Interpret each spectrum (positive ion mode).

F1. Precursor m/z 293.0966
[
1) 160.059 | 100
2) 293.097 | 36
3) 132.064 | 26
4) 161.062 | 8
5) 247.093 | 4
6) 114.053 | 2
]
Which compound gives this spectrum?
Best structure, with high confidence: EDTA, O=C(O)CN(CCN(CC(=O)O)CC(=O)O)CC(=O)O (C10H16N2O8, [M+H]+). Class: Carboxylic acids and derivatives. Observed at 18 s.
Chance of each structure for C10H16N2O8 [M+H]+: EDTA, O=C(O)CN(CCN(CC(=O)O)CC(=O)O)CC(=O)O, p=94%; not listed, p=6%
Assigned peaks: 132.064 = C5H10NO3+ loss of C5H7NO5; 160.059 = C6H10NO4+ from *CCN(CC(=O)O)CC(=O)O; 247.093 = C9H15N2O6+ loss of CH2O2; 293.097 = precursor

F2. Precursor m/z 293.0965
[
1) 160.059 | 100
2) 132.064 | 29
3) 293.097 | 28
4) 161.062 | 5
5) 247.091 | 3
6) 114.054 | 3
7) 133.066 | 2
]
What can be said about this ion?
Level 2: EDTA | C10H16N2O8 | [M+H]+ | C(C(=O)O)N(CCN(CC(=O)O)CC(=O)O)CC(=O)O. Class: Organic acids and derivatives > Carboxylic acids and derivatives. Observed at 18 s.
Assigned peaks: 114.054 = C5H8NO2+ loss of C5H9NO6; 132.064 = C5H10NO3+ loss of C5H7NO5; 160.059 = C6H10NO4+ from *CCN(CC(=O)O)CC(=O)O; 247.091 = C9H15N2O6+ loss of CH2O2; 293.097 = precursor

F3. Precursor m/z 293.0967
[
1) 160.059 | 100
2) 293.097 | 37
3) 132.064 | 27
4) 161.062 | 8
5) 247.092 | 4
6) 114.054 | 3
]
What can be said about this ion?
Best structure, with high confidence: EDTA, O=C(O)CN(CCN(CC(=O)O)CC(=O)O)CC(=O)O (C10H16N2O8, [M+H]+). Class: Carboxylic acids and derivatives. Observed at 19 s.
Chance of each structure for C10H16N2O8 [M+H]+: EDTA, O=C(O)CN(CCN(CC(=O)O)CC(=O)O)CC(=O)O, p=94%; not listed, p=6%
Assigned peaks: 132.064 = C5H10NO3+ loss of C5H7NO5; 160.059 = C6H10NO4+ from *CCN(CC(=O)O)CC(=O)O; 293.097 = precursor

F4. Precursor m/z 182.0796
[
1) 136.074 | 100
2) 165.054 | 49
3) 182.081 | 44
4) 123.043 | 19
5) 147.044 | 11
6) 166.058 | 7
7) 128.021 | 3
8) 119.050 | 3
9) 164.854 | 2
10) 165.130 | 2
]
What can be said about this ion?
[M+H]+ of Tyrosine (C9H11NO3); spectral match. NC(Cc1ccc(O)cc1)C(=O)O. Observed at 22 s.
Assigned peaks: 119.050 = C8H7O+ loss of CH5NO2; 123.043 = C7H7O2+ loss of C2H5NO; 136.074 = C8H10NO+ loss of CH2O2; 147.044 = C9H7O2+ loss of H2O + NH3; 165.054 = C9H9O3+ loss of NH3; 182.081 = precursor

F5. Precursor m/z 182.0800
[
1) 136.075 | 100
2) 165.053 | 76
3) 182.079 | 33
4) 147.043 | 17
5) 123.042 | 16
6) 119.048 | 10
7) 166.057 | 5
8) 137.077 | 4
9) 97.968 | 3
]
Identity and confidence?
Level 2: Tyrosine | C9H11NO3 | [M+H]+ | c1(O)ccc(CC(N)C(=O)O)cc1. Class: Organic acids and derivatives / Carboxylic acids and derivatives. Observed at 23 s.
Assigned peaks: 119.048 = C8H7O+ loss of CH5NO2; 136.075 = C8H10NO+ loss of CH2O2; 147.043 = C9H7O2+ loss of H2O + NH3; 165.053 = C9H9O3+ loss of NH3; 182.079 = precursor

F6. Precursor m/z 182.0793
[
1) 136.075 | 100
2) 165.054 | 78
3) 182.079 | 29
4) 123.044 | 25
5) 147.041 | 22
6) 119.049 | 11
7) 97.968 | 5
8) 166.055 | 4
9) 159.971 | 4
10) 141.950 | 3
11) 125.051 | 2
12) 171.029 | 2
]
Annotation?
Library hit: Tyrosine; C9H11NO3; [M+H]+; NC(Cc1ccc(O)cc1)C(=O)O. Belongs to Organic acids and derivatives / Carboxylic acids and derivatives. Observed at 25 s.
Assigned peaks: 119.049 = C8H7O+ loss of CH5NO2; 123.044 = C7H7O2+ loss of C2H5NO; 136.075 = C8H10NO+ loss of CH2O2; 165.054 = C9H9O3+ loss of NH3; 182.079 = precursor

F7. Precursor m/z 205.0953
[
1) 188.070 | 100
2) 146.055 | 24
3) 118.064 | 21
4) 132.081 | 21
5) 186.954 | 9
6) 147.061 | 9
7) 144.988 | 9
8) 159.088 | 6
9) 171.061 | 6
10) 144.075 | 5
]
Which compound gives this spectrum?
Tryptophan, C11H12N2O2, [M+H]+, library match (level 2). SMILES NC(Cc1c[nH]c2ccccc12)C(=O)O The isomer O=C(O)CNCc1c[nH]c2ccccc12 fits about as well. Observed at 77 s.
Assigned peaks: 118.064 = C8H8N+ loss of C3H5NO2; 132.081 = C9H10N+ loss of C2H3NO2; 188.070 = C11H10NO2+ loss of NH3

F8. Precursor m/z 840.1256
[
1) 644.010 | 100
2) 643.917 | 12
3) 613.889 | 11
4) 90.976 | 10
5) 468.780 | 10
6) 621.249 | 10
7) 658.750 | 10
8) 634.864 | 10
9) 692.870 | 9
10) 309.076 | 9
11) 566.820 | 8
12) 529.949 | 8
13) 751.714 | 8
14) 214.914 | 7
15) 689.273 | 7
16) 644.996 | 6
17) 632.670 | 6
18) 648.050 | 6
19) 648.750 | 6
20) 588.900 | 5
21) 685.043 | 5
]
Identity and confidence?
No confident match or formula. Observed at 131 s.

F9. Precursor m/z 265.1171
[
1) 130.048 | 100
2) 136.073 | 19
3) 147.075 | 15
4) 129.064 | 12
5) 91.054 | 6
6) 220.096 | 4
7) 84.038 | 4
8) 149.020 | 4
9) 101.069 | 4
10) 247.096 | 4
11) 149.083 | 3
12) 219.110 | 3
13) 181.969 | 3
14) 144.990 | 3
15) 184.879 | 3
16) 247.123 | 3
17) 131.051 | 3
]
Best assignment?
Level 3: C13H16N2O4 | [M+H]+ | Phenylacetylglutamine or isomer | NC(=O)CCC(NC(=O)Cc1ccccc1)C(=O)O. Observed at 133 s.
Assigned peaks: 91.054 = C7H7+ loss of C6H10N2O4; 101.069 = C4H9N2O+ loss of C9H8O3; 129.064 = C5H9N2O2+ loss of C8H8O2; 130.048 = C5H8NO3+ loss of C8H9NO; 147.075 = C5H11N2O3+ loss of C8H6O

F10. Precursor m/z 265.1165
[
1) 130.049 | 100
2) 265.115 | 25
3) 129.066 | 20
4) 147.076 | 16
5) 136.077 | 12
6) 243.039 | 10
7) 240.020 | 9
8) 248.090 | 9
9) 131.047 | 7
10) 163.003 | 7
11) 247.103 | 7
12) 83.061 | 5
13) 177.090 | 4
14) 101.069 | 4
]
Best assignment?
Neutral formula C13H16N2O4 ([M+H]+); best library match Phenylacetylglutamine, SMILES NC(=O)CCC(NC(=O)Cc1ccccc1)C(=O)O. Compound class: Organic acids and derivatives / Carboxylic acids and derivatives. Observed at 135 s.
Assigned peaks: 101.069 = C4H9N2O+ loss of C9H8O3; 129.066 = C5H9N2O2+ loss of C8H8O2; 130.049 = C5H8NO3+ from *C(CCC(N)=O)C(=O)O; 136.077 = C8H10NO+ from *NC(=O)Cc1ccccc1; 147.076 = C5H11N2O3+ from *NC(CCC(N)=O)C(=O)O; 248.090 = C13H14NO4+ loss of NH3; 265.115 = precursor

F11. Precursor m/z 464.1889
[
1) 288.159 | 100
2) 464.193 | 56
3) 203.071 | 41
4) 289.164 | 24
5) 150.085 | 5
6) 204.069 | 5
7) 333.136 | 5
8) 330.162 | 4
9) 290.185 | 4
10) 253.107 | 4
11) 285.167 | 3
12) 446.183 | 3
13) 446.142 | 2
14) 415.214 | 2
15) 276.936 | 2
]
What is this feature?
C23H30NO9+; most likely C23H29NO9 as [M+H]+. No structure assigned. Observed at 181 s.
Chance of each structure for C23H29NO9 [M+H]+: COc1cc(C=CC=CC(=O)N2CCCCC2)ccc1OC1OC(C(=O)O)C(O)C(O)C1O (in silico), p=20%; not listed, p=80%
Assigned peaks: 203.071 = C12H11O3+; 288.159 = C17H22NO3+ loss of C6H8O6; 464.193 = precursor

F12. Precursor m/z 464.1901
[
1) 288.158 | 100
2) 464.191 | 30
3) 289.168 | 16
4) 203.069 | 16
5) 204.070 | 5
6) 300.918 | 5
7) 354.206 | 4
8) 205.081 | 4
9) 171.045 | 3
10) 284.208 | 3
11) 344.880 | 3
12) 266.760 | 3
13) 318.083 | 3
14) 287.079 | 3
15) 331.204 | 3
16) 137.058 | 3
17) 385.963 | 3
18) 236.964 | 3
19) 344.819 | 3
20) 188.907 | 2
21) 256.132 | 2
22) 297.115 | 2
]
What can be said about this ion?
C23H30NO9+; most likely C23H29NO9 as [M+H]+. No structure assigned. Class: Organooxygen compounds. Observed at 183 s.
Chance of each structure for C23H29NO9 [M+H]+: COc1cc(C=CC=CC(=O)N2CCCCC2)ccc1OC1OC(C(=O)O)C(O)C(O)C1O (in silico), p=20%; not listed, p=80%
Assigned peaks: 203.069 = C12H11O3+; 288.158 = C17H22NO3+ loss of C6H8O6; 464.191 = precursor

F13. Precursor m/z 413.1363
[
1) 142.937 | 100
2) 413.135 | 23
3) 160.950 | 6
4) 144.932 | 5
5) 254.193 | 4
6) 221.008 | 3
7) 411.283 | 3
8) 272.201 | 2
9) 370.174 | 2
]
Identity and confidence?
Not annotated. Observed at 200 s.

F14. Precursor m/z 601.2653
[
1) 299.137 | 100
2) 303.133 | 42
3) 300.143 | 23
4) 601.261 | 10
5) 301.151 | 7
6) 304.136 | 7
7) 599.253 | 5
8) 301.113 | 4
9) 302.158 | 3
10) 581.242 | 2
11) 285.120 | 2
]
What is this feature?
C33H37N4O7+; most likely C33H36N4O7 as [M+H]+. No structure assigned. Class: Tetrapyrroles and derivatives. Observed at 218 s.
Assigned peaks: 299.137 = C17H19N2O3+; 301.113 = C11H17N4O6+; 303.133 = C16H19N2O4+; 601.261 = precursor

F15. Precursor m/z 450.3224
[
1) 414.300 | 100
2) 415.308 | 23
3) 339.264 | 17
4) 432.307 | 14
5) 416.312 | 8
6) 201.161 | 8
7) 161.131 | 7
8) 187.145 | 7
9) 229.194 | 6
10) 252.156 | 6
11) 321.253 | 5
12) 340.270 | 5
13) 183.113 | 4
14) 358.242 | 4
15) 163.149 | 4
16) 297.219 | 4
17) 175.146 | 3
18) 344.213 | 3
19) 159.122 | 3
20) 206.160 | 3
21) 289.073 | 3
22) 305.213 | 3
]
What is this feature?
Tentative: Glycoursodeoxycholic acid (C26H43NO5, [M+H]+), CC(CCC(=O)NCC(=O)O)C1CCC2C3C(O)CC4CC(O)CCC4(C)C3CCC12C, or a close isomer. Could also be Glycohyodeoxycholic acid (CC(CCC(=O)NCC(=O)O)C1CCC2C3CC(O)C4CC(O)CCC4(C)C3CCC12C). Class: Steroids and steroid derivatives. Observed at 223 s.
Assigned peaks: 161.131 = C12H17+; 163.149 = C12H19+; 175.146 = C13H19+; 187.145 = C14H19+; 229.194 = C17H25+; 252.156 = C14H22NO3+ loss of C12H22O2; 321.253 = C24H33+ loss of C2H11NO5; 339.264 = C24H35O+ loss of C2H9NO4; 414.300 = C26H40NO3+ loss of 2 H2O; 432.307 = C26H42NO4+ loss of H2O

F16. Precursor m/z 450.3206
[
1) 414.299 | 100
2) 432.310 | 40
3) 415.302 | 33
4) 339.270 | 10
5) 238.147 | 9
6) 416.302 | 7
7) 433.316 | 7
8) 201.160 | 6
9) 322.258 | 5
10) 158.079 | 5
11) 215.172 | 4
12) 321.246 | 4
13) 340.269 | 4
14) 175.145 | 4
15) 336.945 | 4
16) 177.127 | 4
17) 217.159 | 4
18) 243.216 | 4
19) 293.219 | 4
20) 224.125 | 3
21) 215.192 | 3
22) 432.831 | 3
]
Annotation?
[M+H]+ of C26H43NO5. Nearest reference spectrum Glycoursodeoxycholic acid, CC(CCC(=O)NCC(=O)O)C1CCC2C3C(O)CC4CC(O)CCC4(C)C3CCC12C; the fit is partial, so an isomer is as likely. The spectrum does not separate it from Glycohyodeoxycholic acid (CC(CCC(=O)NCC(=O)O)C1CCC2C3CC(O)C4CC(O)CCC4(C)C3CCC12C). Observed at 225 s.
Assigned peaks: 158.079 = C7H12NO3+; 414.299 = C26H40NO3+ loss of 2 H2O; 432.310 = C26H42NO4+ loss of H2O

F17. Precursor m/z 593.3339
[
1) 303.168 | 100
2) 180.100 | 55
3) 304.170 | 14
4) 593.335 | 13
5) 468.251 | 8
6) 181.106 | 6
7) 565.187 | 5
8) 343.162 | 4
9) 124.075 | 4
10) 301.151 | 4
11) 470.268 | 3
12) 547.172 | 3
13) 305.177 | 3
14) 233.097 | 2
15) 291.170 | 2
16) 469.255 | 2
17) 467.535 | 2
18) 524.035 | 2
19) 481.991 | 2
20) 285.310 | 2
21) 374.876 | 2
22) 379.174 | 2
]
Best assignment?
C33H45N4O6+; most likely C33H44N4O6 as [M+H]+. No structure assigned. Observed at 228 s.
Chance of each structure for C33H44N4O6 [M+H]+: Urobilinogen, CCC1=C(C)C(Cc2[nH]c(Cc3[nH]c(CC4NC(=O)C(C)=C4CC)c(C)c3CCC(=O)O)c(CCC(=O)O)c2C)NC1=O, p=47%; CCC1=C(C)C(Cc2[nH]c(Cc3[nH]c(CC4NC(=O)C(CC)=C4C)c(C)c3CCC(=O)O)c(CCC(=O)O)c2C)NC1=O, p=14%; not listed, p=39%
Assigned peaks: 124.075 = C7H10NO+; 303.168 = C17H23N2O3+; 593.335 = precursor

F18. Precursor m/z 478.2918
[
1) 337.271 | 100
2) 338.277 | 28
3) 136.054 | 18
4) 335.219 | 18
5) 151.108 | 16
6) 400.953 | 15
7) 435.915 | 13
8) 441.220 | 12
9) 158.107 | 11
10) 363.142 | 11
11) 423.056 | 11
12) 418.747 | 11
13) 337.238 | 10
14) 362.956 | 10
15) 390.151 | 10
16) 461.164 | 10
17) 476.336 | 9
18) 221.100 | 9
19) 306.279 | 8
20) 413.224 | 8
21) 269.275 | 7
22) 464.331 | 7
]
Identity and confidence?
Fragments are those of a lysophosphatidylethanolamine. Mass fits LPE 18:2, C23H44NO7P, as [M+H]+. Double-bond position and branching are not determined. Observed at 250 s.
Assigned peaks: 306.279 = C20H36NO+ loss of C3H9O6P; 335.219 = C20H31O4+ loss of C3H14NO3P; 337.238 = C20H33O4+ loss of C3H12NO3P; 337.271 = C21H37O3+ loss of C2H8NO4P

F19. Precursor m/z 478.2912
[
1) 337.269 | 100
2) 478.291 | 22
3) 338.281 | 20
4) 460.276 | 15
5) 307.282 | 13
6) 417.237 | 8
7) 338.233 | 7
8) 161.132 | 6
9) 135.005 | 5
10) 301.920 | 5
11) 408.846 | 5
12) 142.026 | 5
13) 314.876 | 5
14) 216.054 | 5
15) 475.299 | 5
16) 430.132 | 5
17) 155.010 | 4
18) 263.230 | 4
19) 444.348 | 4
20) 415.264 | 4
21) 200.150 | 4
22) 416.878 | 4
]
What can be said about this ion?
Level 3: LPE 18:2 | C23H44NO7P | [M+H]+. Observed at 253 s.
Assigned peaks: 142.026 = C2H9NO4P+; 155.010 = C3H8O5P+; 161.132 = C12H17+; 337.269 = C21H37O3+ loss of C2H8NO4P; 338.233 = C19H32NO4+ loss of C4H13O3P; 338.281 = C17H41NO3P+ loss of C6H4O4; 417.237 = C21H38O6P+ loss of C2H7NO; 460.276 = C23H43NO6P+ loss of H2O; 478.291 = precursor

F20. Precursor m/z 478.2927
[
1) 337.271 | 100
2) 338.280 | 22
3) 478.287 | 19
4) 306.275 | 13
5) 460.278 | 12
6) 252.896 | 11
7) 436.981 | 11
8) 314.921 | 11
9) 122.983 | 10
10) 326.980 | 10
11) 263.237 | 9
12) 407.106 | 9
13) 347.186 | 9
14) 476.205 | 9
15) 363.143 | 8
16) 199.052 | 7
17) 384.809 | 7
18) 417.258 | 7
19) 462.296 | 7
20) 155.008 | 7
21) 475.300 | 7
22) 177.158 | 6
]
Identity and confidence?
Lipid: LPE 18:2 (C23H44NO7P, [M+H]+). Observed at 255 s.
Assigned peaks: 122.983 = C2H4O4P+; 155.008 = C3H8O5P+; 263.237 = C18H31O+; 306.275 = C20H36NO+ loss of C3H9O6P; 337.271 = C21H37O3+ loss of C2H8NO4P; 338.280 = C17H41NO3P+ loss of C6H4O4; 460.278 = C23H43NO6P+ loss of H2O; 478.287 = precursor

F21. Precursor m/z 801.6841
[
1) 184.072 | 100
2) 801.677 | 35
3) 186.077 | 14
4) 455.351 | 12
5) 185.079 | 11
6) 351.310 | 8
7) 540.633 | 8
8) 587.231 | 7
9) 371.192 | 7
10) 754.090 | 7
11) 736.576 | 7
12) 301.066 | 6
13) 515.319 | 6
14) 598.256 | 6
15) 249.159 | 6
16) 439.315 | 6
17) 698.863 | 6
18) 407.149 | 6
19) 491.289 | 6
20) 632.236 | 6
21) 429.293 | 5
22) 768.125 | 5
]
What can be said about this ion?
[M+H]+ of SM 41:1;O2, C46H93N2O6P (rule-based lipid annotation). Observed at 323 s.
Assigned peaks: 184.072 = C5H15NO4P+; 801.677 = precursor

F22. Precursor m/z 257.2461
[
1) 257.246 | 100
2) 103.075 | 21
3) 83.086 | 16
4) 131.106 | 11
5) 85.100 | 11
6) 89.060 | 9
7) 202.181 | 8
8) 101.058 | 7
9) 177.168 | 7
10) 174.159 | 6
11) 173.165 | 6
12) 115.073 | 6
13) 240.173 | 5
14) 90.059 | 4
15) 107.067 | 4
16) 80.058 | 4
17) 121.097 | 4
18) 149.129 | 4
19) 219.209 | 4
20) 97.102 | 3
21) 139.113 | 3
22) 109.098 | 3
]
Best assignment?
C16H33O2+; most likely C16H32O2 as [M+H]+. No structure assigned. Class: Fatty Acyls. Observed at 328 s.
Chance of each structure for C16H32O2 [M+H]+: Methyl pentadecanoate, CCCCCCCCCCCCCCC(=O)OC, p=27%; Tetradecyl acetate, CCCCCCCCCCCCCCOC(C)=O, p=4%; Palmitic acid, CCCCCCCCCCCCCCCC(=O)O, p=4%; 9,13-dimethyltetradecanoic acid, CC(C)CCCC(C)CCCCCCCC(=O)O, p=3%; not listed, p=62%
Assigned peaks: 83.086 = C6H11+ loss of C10H22O2; 85.100 = C6H13+ loss of C10H20O2; 97.102 = C7H13+ loss of C9H20O2; 101.058 = C5H9O2+ loss of C11H24; 103.075 = C5H11O2+ loss of C11H22; 131.106 = C7H15O2+ loss of C9H18; 139.113 = C9H15O+ loss of C7H18O; 257.246 = precursor

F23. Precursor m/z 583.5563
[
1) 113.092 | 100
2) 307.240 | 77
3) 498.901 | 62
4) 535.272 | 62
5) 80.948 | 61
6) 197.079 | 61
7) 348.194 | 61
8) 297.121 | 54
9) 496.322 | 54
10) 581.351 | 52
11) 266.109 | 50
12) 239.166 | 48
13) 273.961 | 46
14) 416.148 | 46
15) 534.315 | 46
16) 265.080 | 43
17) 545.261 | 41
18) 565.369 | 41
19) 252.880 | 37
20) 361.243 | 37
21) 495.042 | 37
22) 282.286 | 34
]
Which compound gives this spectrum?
No confident match or formula. Observed at 338 s.

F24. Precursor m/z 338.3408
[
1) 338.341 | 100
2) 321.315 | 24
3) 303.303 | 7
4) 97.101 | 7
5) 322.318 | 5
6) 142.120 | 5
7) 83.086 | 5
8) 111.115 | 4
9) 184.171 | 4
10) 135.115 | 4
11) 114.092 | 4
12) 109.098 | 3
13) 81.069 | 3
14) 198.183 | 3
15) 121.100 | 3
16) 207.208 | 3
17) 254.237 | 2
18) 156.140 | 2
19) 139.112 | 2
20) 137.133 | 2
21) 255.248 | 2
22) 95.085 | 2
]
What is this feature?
C22H44NO+; most likely C22H43NO as [M+H]+. No structure assigned. Class: Fatty Acyls. Observed at 355 s.
Assigned peaks: 81.069 = C6H9+; 83.086 = C6H11+; 95.085 = C7H11+; 97.101 = C7H13+; 111.115 = C8H15+; 114.092 = C6H12NO+; 121.100 = C9H13+; 135.115 = C10H15+; 137.133 = C10H17+; 139.112 = C9H15O+ loss of C13H29N; 198.183 = C12H24NO+ loss of C10H20; 207.208 = C15H27+ loss of C7H17NO; 303.303 = C22H39+ loss of H2O + NH3; 321.315 = C22H41O+ loss of NH3; 338.341 = precursor

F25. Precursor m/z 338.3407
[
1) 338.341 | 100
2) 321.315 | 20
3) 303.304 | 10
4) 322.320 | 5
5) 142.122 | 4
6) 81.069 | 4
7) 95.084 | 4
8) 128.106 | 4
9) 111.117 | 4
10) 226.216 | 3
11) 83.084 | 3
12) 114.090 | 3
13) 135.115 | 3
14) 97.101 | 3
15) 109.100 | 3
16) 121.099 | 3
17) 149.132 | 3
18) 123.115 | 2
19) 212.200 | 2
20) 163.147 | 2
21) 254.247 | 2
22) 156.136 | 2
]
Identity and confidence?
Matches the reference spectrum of FA 22:1 amide: C22H43NO, ion [M+H]+. (fatty acid amide). Observed at 357 s.
Assigned peaks: 81.069 = C6H9+; 83.084 = C6H11+; 95.084 = C7H11+; 97.101 = C7H13+; 109.100 = C8H13+; 111.117 = C8H15+; 114.090 = C6H12NO+; 121.099 = C9H13+; 123.115 = C9H15+; 128.106 = C7H14NO+; 135.115 = C10H15+; 142.122 = C8H16NO+ loss of C14H28; 149.132 = C11H17+ loss of C11H27NO; 156.136 = C9H18NO+ loss of C13H26; 163.147 = C12H19+ loss of C10H25NO; 212.200 = C13H26NO+ loss of C9H18; 226.216 = C14H28NO+ loss of C8H16; 254.247 = C16H32NO+ loss of C6H12; 303.304 = C22H39+ loss of H2O + NH3; 321.315 = C22H41O+ loss of NH3; 338.341 = precursor

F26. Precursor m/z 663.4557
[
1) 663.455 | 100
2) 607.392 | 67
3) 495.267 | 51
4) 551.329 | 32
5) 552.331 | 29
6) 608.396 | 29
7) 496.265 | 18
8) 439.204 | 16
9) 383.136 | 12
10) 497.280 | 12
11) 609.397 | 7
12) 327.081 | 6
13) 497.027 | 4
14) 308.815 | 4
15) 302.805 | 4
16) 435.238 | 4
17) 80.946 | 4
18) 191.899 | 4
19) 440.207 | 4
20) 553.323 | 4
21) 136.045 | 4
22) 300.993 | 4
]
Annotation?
[M+H]+ of C42H63O4P. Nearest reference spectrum Tris(2,4-di-tert-butylphenyl)phosphate, CC(C)(C)c1ccc(OP(=O)(Oc2ccc(C(C)(C)C)cc2C(C)(C)C)Oc2ccc(C(C)(C)C)cc2C(C)(C)C)c(C(C)(C)C)c1; the fit is partial, so an isomer is as likely. Belongs to Organic acids and derivatives / Organic phosphoric acids and derivatives. Observed at 380 s.
Assigned peaks: 383.136 = C22H24O4P+; 439.204 = C26H32O4P+; 495.267 = C30H40O4P+ loss of C12H24; 551.329 = C34H48O4P+ loss of C8H16; 607.392 = C38H56O4P+ loss of C4H8; 663.455 = precursor

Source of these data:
Organism: Homo sapiens
MS platform: maXis
Study design: Pilot drug metabolism study in healthy human volunteers who received drugs used for CYP phenotype measurement. Urine, fecal and skin samples were collected and analysed by LC-MS, with blood samples at timed points after dosing.
Project: DrugMetabolism
